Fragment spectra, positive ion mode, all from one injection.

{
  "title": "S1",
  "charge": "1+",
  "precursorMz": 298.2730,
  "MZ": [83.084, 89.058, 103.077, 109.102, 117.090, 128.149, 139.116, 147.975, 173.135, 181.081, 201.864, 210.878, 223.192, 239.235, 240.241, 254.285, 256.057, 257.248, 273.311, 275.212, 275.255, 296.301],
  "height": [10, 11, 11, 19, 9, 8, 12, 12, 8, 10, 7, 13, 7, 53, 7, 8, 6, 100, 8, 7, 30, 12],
  "label": ["", "", "", "C8H13+", "C6H13O2+", "", "", "", "", "", "", "", "", "C16H31O+", "", "C17H36N+", "", "C16H33O2+", "", "", "", ""]
}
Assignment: The ion is C18H36NO2+. Confidence 0.96. Retention 10.3 min.

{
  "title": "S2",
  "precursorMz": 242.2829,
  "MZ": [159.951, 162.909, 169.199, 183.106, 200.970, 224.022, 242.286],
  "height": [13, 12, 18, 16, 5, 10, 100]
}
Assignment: No annotation. Retention 9.3 min.

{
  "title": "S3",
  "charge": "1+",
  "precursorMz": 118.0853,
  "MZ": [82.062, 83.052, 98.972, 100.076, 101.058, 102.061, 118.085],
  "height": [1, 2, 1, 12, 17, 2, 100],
  "label": ["", "", "", "C5H10NO+", "C5H9O2+", "", "C5H12NO2+ (precursor)"]
}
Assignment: [M+H]+ of C5H11NO2. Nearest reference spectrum 5-aminopentanoate, C(=O)(O)CCCCN; the fit is partial, so an isomer is as likely. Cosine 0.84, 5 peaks. Retention 0.3 min.

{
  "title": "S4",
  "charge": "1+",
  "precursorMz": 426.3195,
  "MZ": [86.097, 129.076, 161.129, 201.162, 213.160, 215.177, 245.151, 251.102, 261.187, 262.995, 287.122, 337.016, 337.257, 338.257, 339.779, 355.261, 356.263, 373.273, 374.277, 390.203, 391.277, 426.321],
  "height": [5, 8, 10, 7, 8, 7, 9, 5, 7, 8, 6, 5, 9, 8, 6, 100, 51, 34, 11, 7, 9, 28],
  "label": ["", "", "", "C15H21+", "", "", "", "", "", "", "", "", "", "", "", "C24H35O2+", "", "C24H37O3+", "", "", "", "C24H44NO5+ (precursor)"]
}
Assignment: The ion is C24H44NO5+. Likely class: Steroids and steroid derivatives. Confidence 0.99. Retention 5.6 min.

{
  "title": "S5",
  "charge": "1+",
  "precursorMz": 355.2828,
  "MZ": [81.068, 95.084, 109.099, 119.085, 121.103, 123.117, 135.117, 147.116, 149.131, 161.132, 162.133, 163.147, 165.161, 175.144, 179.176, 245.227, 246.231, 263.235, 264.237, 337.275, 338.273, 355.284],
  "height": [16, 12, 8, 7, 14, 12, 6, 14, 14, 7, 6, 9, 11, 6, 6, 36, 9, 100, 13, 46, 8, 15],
  "label": ["", "C7H11+", "", "C9H11+", "", "C9H15+", "C10H15+", "C11H15+", "C11H17+", "C12H17+", "", "C12H19+", "", "", "", "C18H29+", "", "C18H31O+", "", "C21H37O3+", "", "C21H39O4+ (precursor)"]
}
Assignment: MG 18:2, C21H38O4, [M+H]+ (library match). Retention 9.0 min.

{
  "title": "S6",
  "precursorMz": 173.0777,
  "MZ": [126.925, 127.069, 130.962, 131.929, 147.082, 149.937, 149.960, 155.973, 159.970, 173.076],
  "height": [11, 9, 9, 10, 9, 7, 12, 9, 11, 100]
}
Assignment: Unknown. Retention 7.1 min.

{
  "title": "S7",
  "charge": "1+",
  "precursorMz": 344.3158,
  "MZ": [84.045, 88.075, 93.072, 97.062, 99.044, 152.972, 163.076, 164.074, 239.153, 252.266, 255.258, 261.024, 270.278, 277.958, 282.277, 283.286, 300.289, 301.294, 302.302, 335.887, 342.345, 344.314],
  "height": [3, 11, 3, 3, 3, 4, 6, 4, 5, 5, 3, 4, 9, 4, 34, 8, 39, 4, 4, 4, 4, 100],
  "label": ["C4H6NO+", "C4H10NO+", "", "", "C5H7O2+", "", "", "", "", "C17H34N+", "", "", "C17H36NO+", "", "C18H36NO+", "", "C18H38NO2+", "", "C18H40NO2+", "", "", "C20H42NO3+ (precursor)"]
}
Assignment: The ion is C20H42NO3+. Confidence 0.93. Retention 7.4 min.
Chance of each structure for C20H41NO3 [M+H]+: N-[2-(2-hydroxyethoxy)ethyl]hexadecanamide, CCCCCCCCCCCCCCCC(=O)NCCOCCO 0.19; something else 0.81

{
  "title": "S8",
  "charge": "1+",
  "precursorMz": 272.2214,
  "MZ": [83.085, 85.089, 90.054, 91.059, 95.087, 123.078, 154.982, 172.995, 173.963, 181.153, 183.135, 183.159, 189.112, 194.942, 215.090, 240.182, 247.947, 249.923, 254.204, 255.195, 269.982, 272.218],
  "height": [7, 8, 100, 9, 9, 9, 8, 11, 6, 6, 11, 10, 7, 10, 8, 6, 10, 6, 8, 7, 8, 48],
  "label": ["C6H11+", "", "C3H8NO2+", "", "", "", "", "", "", "", "", "", "", "", "", "", "", "", "", "C15H27O3+", "", "C15H30NO3+ (precursor)"]
}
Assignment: C15H30NO3+; most likely C15H29NO3 as [M+H]+. No structure assigned. Likely class: Carboxylic acids and derivatives. Confidence 0.94. Retention 7.3 min.

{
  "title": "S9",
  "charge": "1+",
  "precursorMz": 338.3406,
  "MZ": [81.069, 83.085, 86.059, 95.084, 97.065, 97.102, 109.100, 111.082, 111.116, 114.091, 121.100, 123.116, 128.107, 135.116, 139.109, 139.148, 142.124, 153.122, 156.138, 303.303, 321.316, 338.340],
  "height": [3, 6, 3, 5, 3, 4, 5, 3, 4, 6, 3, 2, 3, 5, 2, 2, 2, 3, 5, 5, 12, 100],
  "label": ["C6H9+", "C6H11+", "C4H8NO+", "C7H11+", "C6H9O+", "C7H13+", "C8H13+", "", "C8H15+", "C6H12NO+", "C9H13+", "C9H15+", "C7H14NO+", "C10H15+", "", "C10H19+", "", "", "C9H18NO+", "C22H39+", "C22H41O+", "C22H44NO+ (precursor)"]
}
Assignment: C22H44NO+; most likely C22H43NO as [M+H]+. No structure assigned. Likely class: Fatty Acyls. Confidence 0.96. Retention 11.5 min.

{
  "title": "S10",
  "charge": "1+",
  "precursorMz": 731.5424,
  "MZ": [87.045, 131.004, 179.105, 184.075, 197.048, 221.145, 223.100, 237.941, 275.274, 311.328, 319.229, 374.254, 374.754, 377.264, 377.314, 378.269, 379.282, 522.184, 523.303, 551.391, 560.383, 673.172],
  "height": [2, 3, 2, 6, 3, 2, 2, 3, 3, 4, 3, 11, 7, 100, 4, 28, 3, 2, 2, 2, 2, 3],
  "label": ["", "", "", "", "", "", "", "", "", "", "", "", "", "C21H38NaO4+", "", "", "", "", "", "", "", ""]
}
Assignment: The ion is C42H76NaO8+. Confidence 0.99. Retention 9.1 min.

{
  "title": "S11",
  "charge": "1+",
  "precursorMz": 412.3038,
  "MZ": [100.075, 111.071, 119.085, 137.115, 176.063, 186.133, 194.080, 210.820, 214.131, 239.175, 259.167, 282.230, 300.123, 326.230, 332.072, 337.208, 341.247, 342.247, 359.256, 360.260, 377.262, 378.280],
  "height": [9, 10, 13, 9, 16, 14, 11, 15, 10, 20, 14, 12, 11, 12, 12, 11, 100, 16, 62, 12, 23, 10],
  "label": ["C5H10NO+", "", "C9H11+", "", "", "", "C10H12NO3+", "", "", "", "", "", "", "C18H32NO4+", "", "", "C23H33O2+", "", "C23H35O3+", "", "", ""]
}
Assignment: The ion is C23H42NO5+. Confidence 0.95. Retention 5.1 min.

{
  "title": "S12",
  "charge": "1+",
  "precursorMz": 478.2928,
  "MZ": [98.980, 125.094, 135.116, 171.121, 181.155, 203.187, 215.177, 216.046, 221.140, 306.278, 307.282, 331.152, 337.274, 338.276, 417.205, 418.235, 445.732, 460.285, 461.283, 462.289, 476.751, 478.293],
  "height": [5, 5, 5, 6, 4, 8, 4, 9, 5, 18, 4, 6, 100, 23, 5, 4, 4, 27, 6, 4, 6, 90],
  "label": ["", "", "C10H15+", "", "", "", "C16H23+", "", "", "C20H36NO+", "", "", "C21H37O3+", "", "", "C20H37NO6P+", "", "", "", "", "", "C23H45NO7P+ (precursor)"]
}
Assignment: Fragments are those of a lysophosphatidylethanolamine. Mass fits LPE 18:2, C23H44NO7P, as [M+H]+. Retention 7.2 min.

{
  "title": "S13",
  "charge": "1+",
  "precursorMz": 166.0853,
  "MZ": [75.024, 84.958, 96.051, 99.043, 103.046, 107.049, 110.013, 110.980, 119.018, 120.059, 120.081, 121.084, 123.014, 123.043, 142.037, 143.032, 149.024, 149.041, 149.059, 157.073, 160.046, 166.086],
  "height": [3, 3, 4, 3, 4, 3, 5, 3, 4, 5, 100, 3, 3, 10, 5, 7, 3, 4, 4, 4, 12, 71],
  "label": ["", "", "", "", "", "", "", "", "", "", "C8H10N+", "", "", "C7H7O2+", "", "", "", "", "", "", "", "C9H12NO2+ (precursor)"]
}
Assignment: C9H12NO2+; most likely C9H11NO2 as [M+H]+. No structure assigned. Confidence 0.91. Retention 0.3 min.
Chance of each structure: Cinnamic acid, O=C(O)C=Cc1ccccc1 as [M+NH4]+ 0.10; Phenylalanine, NC(Cc1ccccc1)C(=O)O as [M+H]+ 0.04; something else 0.86

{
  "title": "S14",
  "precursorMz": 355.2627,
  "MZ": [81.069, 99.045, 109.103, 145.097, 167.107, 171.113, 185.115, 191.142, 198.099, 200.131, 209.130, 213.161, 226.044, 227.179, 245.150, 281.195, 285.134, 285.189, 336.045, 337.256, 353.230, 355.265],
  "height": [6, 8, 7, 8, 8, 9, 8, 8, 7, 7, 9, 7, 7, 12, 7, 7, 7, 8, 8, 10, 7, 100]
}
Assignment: No annotation. Retention 4.8 min.

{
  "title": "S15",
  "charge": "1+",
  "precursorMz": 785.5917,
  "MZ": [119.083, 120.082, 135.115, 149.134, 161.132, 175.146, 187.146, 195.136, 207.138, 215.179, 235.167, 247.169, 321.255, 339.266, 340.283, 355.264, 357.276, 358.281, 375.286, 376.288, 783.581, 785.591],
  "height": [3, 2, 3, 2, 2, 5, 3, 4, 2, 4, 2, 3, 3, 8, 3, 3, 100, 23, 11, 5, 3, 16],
  "label": ["", "", "", "", "", "", "", "C12H19O2+", "", "", "", "", "", "C24H35O+", "", "", "C24H37O2+", "", "C24H39O3+", "", "", "C48H81O8+ (precursor)"]
}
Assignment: The ion is C48H81O8+. Likely class: Steroids and steroid derivatives. Confidence 1.00. Retention 6.7 min.
Chance of each structure for C24H40O4 [2M+H]+: ChenoDeoxyCholic acid, CC(CCC(=O)O)C1CCC2C3C(O)CC4CC(O)CCC4(C)C3CCC12C 0.30; Hyodeoxycholic acid, CC(CCC(=O)O)C1CCC2C3CC(O)C4CC(O)CCC4(C)C3CCC12C 0.06; something else 0.64

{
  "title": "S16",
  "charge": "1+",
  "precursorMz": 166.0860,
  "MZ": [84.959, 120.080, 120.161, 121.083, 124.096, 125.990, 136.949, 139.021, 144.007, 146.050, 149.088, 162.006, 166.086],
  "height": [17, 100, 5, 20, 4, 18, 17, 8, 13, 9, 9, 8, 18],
  "label": ["", "C8H10N+", "", "", "", "", "", "", "", "", "", "", "C9H12NO2+ (precursor)"]
}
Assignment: C9H12NO2+; most likely C9H11NO2 as [M+H]+. No structure assigned. Confidence 0.91. Retention 1.3 min.
Chance of each structure for C9H11NO2 [M+H]+: Phenylalanine, NC(Cc1ccccc1)C(=O)O 0.13; something else 0.87

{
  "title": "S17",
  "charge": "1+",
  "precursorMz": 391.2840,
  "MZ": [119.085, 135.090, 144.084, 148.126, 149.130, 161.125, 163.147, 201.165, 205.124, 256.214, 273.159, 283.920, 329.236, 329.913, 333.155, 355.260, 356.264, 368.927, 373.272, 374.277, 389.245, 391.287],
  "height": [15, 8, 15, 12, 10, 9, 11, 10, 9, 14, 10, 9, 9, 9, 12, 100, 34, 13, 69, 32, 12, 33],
  "label": ["C9H11+", "", "", "", "", "", "C12H19+", "", "", "", "", "", "", "", "", "C24H35O2+", "", "", "C24H37O3+", "", "", "C24H39O4+ (precursor)"]
}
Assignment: The ion is C24H39O4+. Confidence 1.00. Retention 5.6 min.

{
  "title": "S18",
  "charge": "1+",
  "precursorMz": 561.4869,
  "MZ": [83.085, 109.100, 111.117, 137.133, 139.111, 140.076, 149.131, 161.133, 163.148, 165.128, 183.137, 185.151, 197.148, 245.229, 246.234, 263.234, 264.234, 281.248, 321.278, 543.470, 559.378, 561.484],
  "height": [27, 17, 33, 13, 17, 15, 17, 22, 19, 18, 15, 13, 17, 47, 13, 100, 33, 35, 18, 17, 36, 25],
  "label": ["C6H11+", "C8H13+", "C8H15+", "C10H17+", "C9H15O+", "", "C11H17+", "C12H17+", "C12H19+", "", "C11H19O2+", "", "", "", "", "C18H31O+", "", "C18H33O2+", "C21H37O2+", "", "", "C36H65O4+ (precursor)"]
}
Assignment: The ion is C36H65O4+. Confidence 0.96. Retention 9.8 min.

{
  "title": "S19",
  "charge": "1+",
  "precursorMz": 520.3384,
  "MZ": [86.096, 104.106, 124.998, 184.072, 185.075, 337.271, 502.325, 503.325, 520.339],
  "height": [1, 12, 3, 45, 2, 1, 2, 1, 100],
  "label": ["", "C5H14NO+", "", "C5H15NO4P+", "", "", "C26H49NO6P+", "", "C26H51NO7P+ (precursor)"]
}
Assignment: lysophosphatidylcholine; LPC 18:2; C26H50NO7P; [M+H]+. Retention 7.2 min.

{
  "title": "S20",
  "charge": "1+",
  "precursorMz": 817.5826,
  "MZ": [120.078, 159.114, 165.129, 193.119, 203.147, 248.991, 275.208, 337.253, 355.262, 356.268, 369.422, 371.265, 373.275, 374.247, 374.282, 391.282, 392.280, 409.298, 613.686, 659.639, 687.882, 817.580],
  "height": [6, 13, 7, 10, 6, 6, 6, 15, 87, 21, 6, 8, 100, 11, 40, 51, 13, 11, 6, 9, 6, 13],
  "label": ["", "", "", "", "", "", "", "C24H33O+", "C24H35O2+", "C24H36O2+•", "", "", "C24H37O3+", "", "C24H38O3+•", "C24H39O4+", "", "", "", "", "", "C48H81O10+ (precursor)"]
}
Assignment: The ion is C48H81O10+. Confidence 0.97. Retention 5.0 min.

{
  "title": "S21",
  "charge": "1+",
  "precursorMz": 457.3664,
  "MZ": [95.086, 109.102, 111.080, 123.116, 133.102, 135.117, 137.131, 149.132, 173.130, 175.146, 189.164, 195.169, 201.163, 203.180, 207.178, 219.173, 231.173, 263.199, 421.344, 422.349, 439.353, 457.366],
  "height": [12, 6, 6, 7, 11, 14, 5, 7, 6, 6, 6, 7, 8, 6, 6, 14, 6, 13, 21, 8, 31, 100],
  "label": ["C7H11+", "C8H13+", "C7H11O+", "C9H15+", "", "C10H15+", "", "C11H17+", "", "", "C14H21+", "", "C15H21+", "C15H23+", "", "C15H23O+", "C16H23O+", "C17H27O2+", "C30H45O+", "", "C30H47O2+", "C30H49O3+ (precursor)"]
}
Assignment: The ion is C30H49O3+. Confidence 1.00. Retention 7.2 min.

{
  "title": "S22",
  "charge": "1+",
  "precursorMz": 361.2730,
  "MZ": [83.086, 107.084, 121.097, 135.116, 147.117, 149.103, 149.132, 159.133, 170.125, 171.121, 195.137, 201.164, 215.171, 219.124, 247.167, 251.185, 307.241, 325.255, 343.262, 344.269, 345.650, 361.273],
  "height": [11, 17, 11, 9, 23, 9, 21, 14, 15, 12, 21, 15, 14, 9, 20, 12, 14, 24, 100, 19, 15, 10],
  "label": ["C6H11+", "C8H11+", "", "C10H15+", "C11H15+", "", "C11H17+", "", "", "", "C12H19O2+", "C15H21+", "", "", "C16H23O2+", "", "C23H31+", "", "C23H35O2+", "C23H36O2+•", "", "C23H37O3+ (precursor)"]
}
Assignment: The ion is C23H37O3+. Likely class: Steroids and steroid derivatives. Confidence 1.00. Retention 6.2 min.

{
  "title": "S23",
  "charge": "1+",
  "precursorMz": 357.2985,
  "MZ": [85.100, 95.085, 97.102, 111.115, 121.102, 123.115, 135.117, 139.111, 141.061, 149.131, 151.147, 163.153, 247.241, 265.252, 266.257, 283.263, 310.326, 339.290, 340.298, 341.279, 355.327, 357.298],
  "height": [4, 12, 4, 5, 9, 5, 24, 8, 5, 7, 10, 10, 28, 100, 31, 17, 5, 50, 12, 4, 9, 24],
  "label": ["C6H13+", "C7H11+", "C7H13+", "", "C9H13+", "", "C10H15+", "C9H15O+", "", "C11H17+", "C11H19+", "", "C18H31+", "C18H33O+", "", "C18H35O2+", "", "C21H39O3+", "", "", "", "C21H41O4+ (precursor)"]
}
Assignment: C21H41O4+; most likely C21H40O4 as [M+H]+. No structure assigned. Likely class: Glycerolipids. Confidence 0.97. Retention 9.7 min.

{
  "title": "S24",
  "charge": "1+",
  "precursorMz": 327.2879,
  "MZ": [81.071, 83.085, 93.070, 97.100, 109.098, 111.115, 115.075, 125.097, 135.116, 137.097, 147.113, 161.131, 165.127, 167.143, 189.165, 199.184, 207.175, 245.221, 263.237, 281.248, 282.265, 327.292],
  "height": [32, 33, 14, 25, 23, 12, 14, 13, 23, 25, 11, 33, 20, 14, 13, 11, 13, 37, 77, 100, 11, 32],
  "label": ["C6H9+", "C6H11+", "C7H9+", "C7H13+", "", "", "C6H11O2+", "", "C10H15+", "C9H13O+", "", "C12H17+", "C11H17O+", "C11H19O+", "", "", "", "", "C18H31O+", "C18H33O2+", "", "C20H39O3+ (precursor)"]
}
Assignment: The ion is C20H39O3+. Likely class: Fatty Acyls. Confidence 0.94. Retention 9.6 min.

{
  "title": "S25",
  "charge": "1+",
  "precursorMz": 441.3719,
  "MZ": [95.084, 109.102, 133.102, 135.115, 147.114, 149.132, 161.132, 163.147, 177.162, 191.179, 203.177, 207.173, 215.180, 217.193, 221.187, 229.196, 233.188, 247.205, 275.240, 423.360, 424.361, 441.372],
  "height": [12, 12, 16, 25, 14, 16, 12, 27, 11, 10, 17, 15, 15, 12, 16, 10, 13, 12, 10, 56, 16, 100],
  "label": ["C7H11+", "C8H13+", "C10H13+", "C10H15+", "", "C11H17+", "C12H17+", "C12H19+", "C13H21+", "C14H23+", "C15H23+", "C14H23O+", "", "C16H25+", "", "C17H25+", "C16H25O+", "C17H27O+", "", "C30H47O+", "", "C30H49O2+ (precursor)"]
}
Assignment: The ion is C30H49O2+. Likely class: Prenol lipids. Confidence 1.00. Retention 8.5 min.

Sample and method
Instrument: maXis
Run type: pooled QC
Dataset: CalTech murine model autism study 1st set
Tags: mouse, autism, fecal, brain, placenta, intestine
